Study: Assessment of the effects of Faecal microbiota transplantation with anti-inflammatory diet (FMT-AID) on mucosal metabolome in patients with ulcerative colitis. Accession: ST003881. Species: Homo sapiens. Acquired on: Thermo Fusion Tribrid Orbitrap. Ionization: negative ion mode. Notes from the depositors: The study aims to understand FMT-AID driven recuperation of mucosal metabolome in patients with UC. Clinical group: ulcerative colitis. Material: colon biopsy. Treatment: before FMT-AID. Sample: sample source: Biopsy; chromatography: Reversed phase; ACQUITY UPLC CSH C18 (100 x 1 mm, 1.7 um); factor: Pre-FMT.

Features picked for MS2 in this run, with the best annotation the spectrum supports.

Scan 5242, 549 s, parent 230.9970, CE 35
79.957:21; 92.026:240 (C6H4O-•); 96.960:23; 110.975:24; 136.016:172 (C7H4O3-•); 151.040:1000 (C8H7O3- (loss of SO3)); 230.997:76 (C8H7O6S- (precursor))
Assignment: C8H7O6S-; most likely C8H8O6S as [M-H]-. No structure assigned. Confidence 1.00.
Chance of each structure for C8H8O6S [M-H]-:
  methyl-4-hydroxybenzoate O-sulfate, COC(=O)c1ccc(OS(=O)(=O)O)cc1: 0.49
  Vanillin-4-sulfate, COc1cc(C=O)ccc1OS(=O)(=O)O: 0.04
  COC(=O)c1cccc(OS(=O)(=O)O)c1 (in silico): 0.03
  something else: 0.44

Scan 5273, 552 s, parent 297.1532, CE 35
51.945:12; 52.997:13; 79.957:35; 96.960:37; 119.050:15; 144.158:14; 182.986:13; 183.012:537 (C8H7O3S-); 184.020:83 (C8H8O3S-•); 197.027:21; 198.034:15; 201.164:12; 239.075:13; 297.153:1000 (C16H25O3S- (precursor))
Assignment: C16H25O3S-; most likely C16H26O3S as [M-H]-. No structure assigned. Class: Benzene and substituted derivatives. Confidence 0.98.
Chance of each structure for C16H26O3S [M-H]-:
  4-decan-3-ylbenzenesulfonic acid, CCCCCCCC(CC)c1ccc(S(=O)(=O)O)cc1: 0.18
  4-decan-2-ylbenzenesulfonic acid, CCCCCCCCC(C)c1ccc(S(=O)(=O)O)cc1: 0.07
  4-decylbenzenesulfonic acid, CCCCCCCCCCc1ccc(S(=O)(=O)O)cc1: 0.05
  4-decan-5-ylbenzenesulfonic acid, CCCCCC(CCCC)c1ccc(S(=O)(=O)O)cc1: 0.04
  C10-LAS, CCCCCCC(CCC)c1ccc(S(=O)(=O)O)cc1: 0.04
  something else: 0.62

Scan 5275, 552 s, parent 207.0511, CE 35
59.014:377 (C2H3O2-); 60.918:49; 71.014:77 (C3H3O2-); 73.029:1000 (C3H5O2-); 75.008:85 (C2H3O3-); 79.957:166; 85.029:87 (C4H5O2-); 101.024:206 (C4H5O3-); 105.077:45; 135.030:130 (C4H7O5- (loss of C3H4O2)); 143.050:132; 161.045:620 (C6H9O5- (loss of CH2O2))
Assignment: The ion is C7H11O7-. Class: Organooxygen compounds. Confidence 1.00.

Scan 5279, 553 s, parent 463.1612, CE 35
78.959:59; 91.055:102 (C7H7-); 135.045:1000 (C8H7O2-); 140.011:22
Assignment: The ion is C23H27O10-. Class: Benzene and substituted derivatives. Confidence 0.96.

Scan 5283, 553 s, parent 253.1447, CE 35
79.957:108; 96.960:128; 116.928:379; 129.106:53; 138.891:67; 154.815:56; 193.991:67; 207.139:1000 (C13H19O2- (loss of CH2O2)); 221.082:76; 253.144:647 (C14H21O4- (precursor))
Assignment: The ion is C14H21O4-. Confidence 0.99.

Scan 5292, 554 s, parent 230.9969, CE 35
79.957:26; 92.026:251 (C6H4O-•); 96.960:21; 110.975:28; 136.016:167 (C7H4O3-•); 151.040:1000 (C8H7O3- (loss of SO3)); 230.997:69 (C8H7O6S- (precursor))
Assignment: C8H7O6S-; most likely C8H8O6S as [M-H]-. No structure assigned. Confidence 1.00.
Chance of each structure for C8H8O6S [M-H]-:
  methyl-4-hydroxybenzoate O-sulfate, COC(=O)c1ccc(OS(=O)(=O)O)cc1: 0.49
  Vanillin-4-sulfate, COc1cc(C=O)ccc1OS(=O)(=O)O: 0.04
  COC(=O)c1cccc(OS(=O)(=O)O)c1 (in silico): 0.03
  something else: 0.44

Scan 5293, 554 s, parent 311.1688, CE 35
118.966:32; 146.961:174; 170.004:10; 174.956:248; 183.012:482 (C8H7O3S-); 184.020:73 (C8H8O3S-•); 197.028:19; 198.035:15; 311.168:1000 (C17H27O3S- (precursor))
Assignment: C17H27O3S-; most likely C17H28O3S as [M-H]-. No structure assigned. Class: Benzene and substituted derivatives. Confidence 1.00.
Chance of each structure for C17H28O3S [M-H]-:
  4-undecan-3-ylbenzenesulfonic acid, CCCCCCCCC(CC)c1ccc(S(=O)(=O)O)cc1: 0.12
  4-undecan-6-ylbenzenesulfonic acid, CCCCCC(CCCCC)c1ccc(S(=O)(=O)O)cc1: 0.11
  4-undecan-2-ylbenzenesulfonic acid, CCCCCCCCCC(C)c1ccc(S(=O)(=O)O)cc1: 0.06
  C11-LAS, CCCCCCC(CCCC)c1ccc(S(=O)(=O)O)cc1: 0.05
  something else: 0.66

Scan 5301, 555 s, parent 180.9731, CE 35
83.054:33; 92.920:98; 92.994:138; 93.034:50; 108.021:43; 112.985:1000 (C2F3O2- (loss of CHNaO2)); 136.983:102 (C2HF3NaO2- (loss of CO2))
Assignment: The ion is C3HF3NaO4-. This ion alone may not settle the call. Confidence 0.92.

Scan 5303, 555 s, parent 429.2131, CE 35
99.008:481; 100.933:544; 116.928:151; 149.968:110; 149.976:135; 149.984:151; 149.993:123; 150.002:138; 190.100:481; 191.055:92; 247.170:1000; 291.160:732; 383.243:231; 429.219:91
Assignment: No annotation.

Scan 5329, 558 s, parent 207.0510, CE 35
59.014:317 (C2H3O2-); 73.029:1000 (C3H5O2-); 75.008:127 (C2H3O3-); 79.957:139; 85.029:125 (C4H5O2-); 89.024:86 (C3H5O3-); 101.024:175 (C4H5O3-); 109.029:126 (C6H5O2- (loss of CH6O5)); 135.030:167 (C4H7O5- (loss of C3H4O2)); 143.050:210; 161.045:598 (C6H9O5- (loss of CH2O2)); 177.056:163; 179.107:129; 192.079:112
Assignment: The ion is C7H11O7-. Confidence 1.00.

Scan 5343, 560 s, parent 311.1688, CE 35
79.957:12; 146.961:46; 170.004:13; 174.956:59; 183.012:438 (C8H7O3S-); 184.020:77 (C8H8O3S-•); 197.028:17; 311.168:1000 (C17H27O3S- (precursor))
Assignment: C17H27O3S-; most likely C17H28O3S as [M-H]-. No structure assigned. Confidence 1.00.
Chance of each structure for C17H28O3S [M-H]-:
  4-undecan-3-ylbenzenesulfonic acid, CCCCCCCCC(CC)c1ccc(S(=O)(=O)O)cc1: 0.12
  4-undecan-6-ylbenzenesulfonic acid, CCCCCC(CCCCC)c1ccc(S(=O)(=O)O)cc1: 0.11
  4-undecan-2-ylbenzenesulfonic acid, CCCCCCCCCC(C)c1ccc(S(=O)(=O)O)cc1: 0.06
  C11-LAS, CCCCCCC(CCCC)c1ccc(S(=O)(=O)O)cc1: 0.05
  something else: 0.66

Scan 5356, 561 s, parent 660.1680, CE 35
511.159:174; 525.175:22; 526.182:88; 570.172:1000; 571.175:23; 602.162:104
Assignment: No confident match or formula.

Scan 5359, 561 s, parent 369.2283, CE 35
69.034:72 (C4H5O-); 83.050:67; 96.960:40; 113.097:40; 125.097:126 (C8H13O-); 141.092:52 (C8H13O2-); 151.112:47 (C10H15O-); 163.113:64; 169.087:1000 (C9H13O3-); 177.092:37 (C11H13O2-); 195.102:414 (C11H15O3-); 245.191:51; 289.181:53 (C18H25O3- (loss of C2H8O3)); 369.228:248 (C20H33O6- (precursor))
Assignment: Neutral formula C20H34O6 ([M-H]-); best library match TXB2, SMILES CCCCCC(O)C=CC1OC(O)CC(O)C1CC=CCCCC(=O)O. Compound class: Lipids and lipid-like molecules > Fatty Acyls.

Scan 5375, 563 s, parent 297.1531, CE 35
79.957:17; 96.960:19; 170.004:11; 183.012:540 (C8H7O3S-); 184.020:95 (C8H8O3S-•); 197.027:14; 297.153:1000 (C16H25O3S- (precursor))
Assignment: The ion is C16H25O3S-. Class: Benzene and substituted derivatives. Confidence 1.00.

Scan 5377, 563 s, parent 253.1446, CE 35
54.931:38; 59.014:34; 79.957:31; 90.035:34; 96.960:77; 106.004:37; 116.928:99; 126.846:34; 146.137:34; 165.164:31; 193.992:61; 209.154:1000 (C13H21O2- (loss of CO2)); 209.886:30; 253.145:41 (C14H21O4- (precursor))
Assignment: The ion is C14H21O4-. Confidence 1.00.

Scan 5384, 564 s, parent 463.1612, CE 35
78.959:115; 91.055:87 (C7H7-); 96.960:29; 110.976:47; 135.045:1000 (C8H7O2-); 140.012:36; 196.038:51
Assignment: The ion is C23H27O10-. Class: Benzene and substituted derivatives. Confidence 0.96.

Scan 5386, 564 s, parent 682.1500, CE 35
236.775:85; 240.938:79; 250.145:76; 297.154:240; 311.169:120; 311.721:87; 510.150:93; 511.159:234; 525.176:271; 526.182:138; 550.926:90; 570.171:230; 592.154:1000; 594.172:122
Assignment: Unknown.

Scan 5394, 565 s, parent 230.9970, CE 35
92.026:281 (C6H4O-•); 110.975:23; 136.016:183 (C7H4O3-•); 151.040:1000 (C8H7O3- (loss of SO3)); 230.997:89 (C8H7O6S- (precursor))
Assignment: C8H7O6S-; most likely C8H8O6S as [M-H]-. No structure assigned. Confidence 1.00.
Chance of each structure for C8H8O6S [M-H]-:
  methyl-4-hydroxybenzoate O-sulfate, COC(=O)c1ccc(OS(=O)(=O)O)cc1: 0.49
  Vanillin-4-sulfate, COc1cc(C=O)ccc1OS(=O)(=O)O: 0.04
  COC(=O)c1cccc(OS(=O)(=O)O)c1 (in silico): 0.03
  something else: 0.44

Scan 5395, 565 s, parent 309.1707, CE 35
80.965:50; 95.014:103 (C5H3O2-); 96.960:241; 99.008:1000 (C4H3O3-); 110.037:53; 137.061:53 (C8H9O2-); 152.084:211 (C9H12O2-•); 167.108:126 (C10H15O2-); 207.052:66; 208.110:77; 209.155:451 (C13H21O2-); 221.191:68 (C15H25O- (loss of C2O4)); 265.181:146 (C16H25O3- (loss of CO2)); 309.172:320 (C17H25O5- (precursor))
Assignment: The ion is C17H25O5-. Confidence 0.93.

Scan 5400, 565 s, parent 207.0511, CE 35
59.014:407 (C2H3O2-); 71.014:92 (C3H3O2-); 73.029:1000 (C3H5O2-); 75.009:159 (C2H3O3-); 79.957:311; 85.029:136 (C4H5O2-); 101.024:273 (C4H5O3-); 114.838:65; 118.948:65; 133.050:83 (C5H9O4- (loss of C2H2O3)); 135.029:169 (C4H7O5- (loss of C3H4O2)); 143.050:317; 161.045:648 (C6H9O5- (loss of CH2O2))
Assignment: The ion is C7H11O7-. Class: Organooxygen compounds. Confidence 1.00.

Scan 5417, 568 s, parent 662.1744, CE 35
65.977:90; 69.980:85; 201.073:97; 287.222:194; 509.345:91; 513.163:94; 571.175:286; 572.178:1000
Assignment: Unassigned.

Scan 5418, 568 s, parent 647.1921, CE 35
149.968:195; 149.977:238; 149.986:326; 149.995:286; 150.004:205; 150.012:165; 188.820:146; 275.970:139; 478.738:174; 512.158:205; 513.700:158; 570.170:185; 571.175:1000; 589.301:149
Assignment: Unassigned.

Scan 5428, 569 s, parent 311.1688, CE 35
118.966:31; 146.961:151; 160.976:10; 170.004:12; 174.956:211; 183.012:465 (C8H7O3S-); 184.020:73 (C8H8O3S-•); 197.028:20 (C9H9O3S-); 198.036:13; 311.168:1000 (C17H27O3S- (precursor))
Assignment: C17H27O3S-; most likely C17H28O3S as [M-H]-. No structure assigned. Class: Benzene and substituted derivatives. Confidence 1.00.
Chance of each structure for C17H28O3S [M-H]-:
  4-undecan-3-ylbenzenesulfonic acid, CCCCCCCCC(CC)c1ccc(S(=O)(=O)O)cc1: 0.12
  4-undecan-6-ylbenzenesulfonic acid, CCCCCC(CCCCC)c1ccc(S(=O)(=O)O)cc1: 0.11
  4-undecan-2-ylbenzenesulfonic acid, CCCCCCCCCC(C)c1ccc(S(=O)(=O)O)cc1: 0.06
  C11-LAS, CCCCCCC(CCCC)c1ccc(S(=O)(=O)O)cc1: 0.05
  something else: 0.66

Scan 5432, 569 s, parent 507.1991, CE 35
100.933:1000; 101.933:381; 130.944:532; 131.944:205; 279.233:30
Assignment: Not annotated.

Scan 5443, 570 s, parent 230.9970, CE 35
79.957:23; 92.026:275 (C6H4O-•); 136.016:206 (C7H4O3-•); 151.040:1000 (C8H7O3- (loss of SO3)); 230.997:71 (C8H7O6S- (precursor))
Assignment: C8H7O6S-; most likely C8H8O6S as [M-H]-. No structure assigned. Confidence 1.00.
Chance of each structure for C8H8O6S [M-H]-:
  methyl-4-hydroxybenzoate O-sulfate, COC(=O)c1ccc(OS(=O)(=O)O)cc1: 0.49
  Vanillin-4-sulfate, COc1cc(C=O)ccc1OS(=O)(=O)O: 0.04
  COC(=O)c1cccc(OS(=O)(=O)O)c1 (in silico): 0.03
  something else: 0.44

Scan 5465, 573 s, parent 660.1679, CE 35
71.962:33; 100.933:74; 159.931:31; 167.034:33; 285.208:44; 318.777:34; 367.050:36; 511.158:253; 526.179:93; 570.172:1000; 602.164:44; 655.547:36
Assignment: Unknown.

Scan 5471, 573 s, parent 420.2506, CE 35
374.245:1000 (C21H32N3O3- (loss of CH2O2)); 375.248:23
Assignment: The ion is C22H34N3O5-. Class: Benzene and substituted derivatives. Confidence 0.98.

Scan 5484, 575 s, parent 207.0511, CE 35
59.014:360 (C2H3O2-); 68.047:58; 71.014:160 (C3H3O2-); 73.029:1000 (C3H5O2-); 75.018:56; 79.957:266; 85.029:90 (C4H5O2-); 89.024:92 (C3H5O3-); 101.024:277 (C4H5O3-); 131.035:75 (C5H7O4- (loss of C2H4O3)); 143.050:275; 160.910:63; 161.045:697 (C6H9O5- (loss of CH2O2))
Assignment: The ion is C7H11O7-. Confidence 1.00.

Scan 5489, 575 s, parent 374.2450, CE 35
61.988:8; 79.957:7; 101.061:9 (C5H9O2-); 232.109:51 (C12H14N3O2-); 289.180:12 (C18H25O3- (loss of C3H7N3)); 290.187:21 (C16H24N3O2- (loss of C5H8O)); 316.167:10 (C17H22N3O3- (loss of C4H10)); 374.245:1000 (C21H32N3O3- (precursor))
Assignment: The ion is C21H32N3O3-. Class: Benzene and substituted derivatives. Confidence 0.90.

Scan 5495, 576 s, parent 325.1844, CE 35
79.957:11; 170.004:17; 183.012:446 (C8H7O3S-); 184.020:52 (C8H8O3S-•); 197.027:24 (C9H9O3S-); 325.184:1000 (C18H29O3S- (precursor))
Assignment: The ion is C18H29O3S-. Class: Benzene and substituted derivatives. Confidence 1.00.

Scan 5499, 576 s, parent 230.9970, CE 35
92.026:297 (C6H4O-•); 110.975:32; 136.016:184 (C7H4O3-•); 151.040:1000 (C8H7O3- (loss of SO3)); 230.997:65 (C8H7O6S- (precursor))
Assignment: C8H7O6S-; most likely C8H8O6S as [M-H]-. No structure assigned. Confidence 1.00.
Chance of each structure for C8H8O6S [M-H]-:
  methyl-4-hydroxybenzoate O-sulfate, COC(=O)c1ccc(OS(=O)(=O)O)cc1: 0.49
  Vanillin-4-sulfate, COc1cc(C=O)ccc1OS(=O)(=O)O: 0.04
  COC(=O)c1cccc(OS(=O)(=O)O)c1 (in silico): 0.03
  something else: 0.44

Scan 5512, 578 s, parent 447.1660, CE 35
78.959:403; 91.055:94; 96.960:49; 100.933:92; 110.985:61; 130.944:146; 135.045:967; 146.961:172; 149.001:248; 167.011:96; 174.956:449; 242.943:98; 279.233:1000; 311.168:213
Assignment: Unassigned.

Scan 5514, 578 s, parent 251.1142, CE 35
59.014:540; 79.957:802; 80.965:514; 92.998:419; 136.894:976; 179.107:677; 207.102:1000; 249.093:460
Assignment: No confident match or formula.
